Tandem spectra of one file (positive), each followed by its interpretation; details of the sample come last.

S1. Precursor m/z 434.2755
432.2793 6
377.2322 10
358.2324 29
357.2260 100 C19H33O6+
355.2458 10 C20H35O5+
317.2128 9
298.2093 17
297.2047 78 C17H29O4+
295.2225 8
238.1889 5
237.1867 26
236.2111 6
235.2030 10
217.1955 22 C16H25+
199.1674 13
178.1713 13
177.1630 100 C13H21+
147.1191 10
135.1155 22
122.1049 9
121.1000 43 C9H13+
119.0917 6
107.0852 15 C8H11+
98.9849 7
97.1013 15 C7H13+
95.0831 21
93.0705 7 C7H9+
81.0685 9
-> Likely formula C21H36O8 ([M+NH4]+, ion C21H40NO8+). (p = 0.98). Observed at 5.7 min.
Structure candidates for C21H36O8 [M+NH4]+, most likely first: [7-acetyloxy-4,4-bis(3-acetyloxypropyl)heptyl] acetate, CC(=O)OCCCC(CCCOC(C)=O)(CCCOC(C)=O)CCCOC(C)=O 7%; [(2S,3S,4R)-2,3,4-triacetyloxytridecyl] acetate, CCCCCCCCCC(OC(C)=O)C(OC(C)=O)C(COC(C)=O)OC(C)=O 5%; other 88%

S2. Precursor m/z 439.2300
439.2304 100 C21H36NaO8+ precursor
437.2496 9
436.2373 1
423.3336 1
414.2551 1
380.2135 4
379.2093 11 C19H32NaO6+
379.1350 1
377.2316 1
320.1926 2
319.1884 7
317.2053 1
297.2026 1 C15H30NaO4+
277.2120 1 C16H30NaO2+
259.1678 2 C15H24NaO2+
237.1877 1
207.9013 1
199.1686 2 C12H23O2+
177.1635 6 C13H21+
173.1296 1
149.1277 1
135.1155 1
121.1010 3 C9H13+
107.0823 1
101.0576 1
95.0857 2 C7H11+
81.0700 1 C6H9+
79.0535 1 C6H7+
-> Likely formula C21H36O8 ([M+Na]+, ion C21H36NaO8+). Class: Carboxylic acids and derivatives. (p = 0.98). Observed at 5.7 min.

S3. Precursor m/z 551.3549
551.3559 100 C29H52NaO8+ precursor
549.3023 2
548.4125 1
494.2798 1
493.2746 4 C25H42NaO8+
491.3045 1
472.2976 1
471.2925 2
465.2427 1 C23H38NaO8+
434.2583 1
433.2580 3
373.2324 1 C21H34NaO4+
371.2541 1 C22H36NaO3+
291.2310 1 C19H31O2+
287.1522 1
231.2113 3 C17H27+
228.2011 1
227.2002 6 C14H27O2+
221.1374 1
177.1139 2
175.1471 1 C13H19+
165.0903 2 C10H13O2+
161.1334 1
133.0858 3
121.0986 1
121.0642 1 C8H9O+
89.0584 1
85.0998 1
-> The ion is C29H52NaO8+. Another ion of the same compound would help confirm this. (p = 0.90). Observed at 6.4 min.

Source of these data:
Species: Homo sapiens
Mass spectrometer: maXis impact HD
This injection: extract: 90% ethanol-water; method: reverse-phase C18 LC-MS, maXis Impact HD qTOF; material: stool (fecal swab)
Data set: American Gut Phase 1 - Metabolomics
Repository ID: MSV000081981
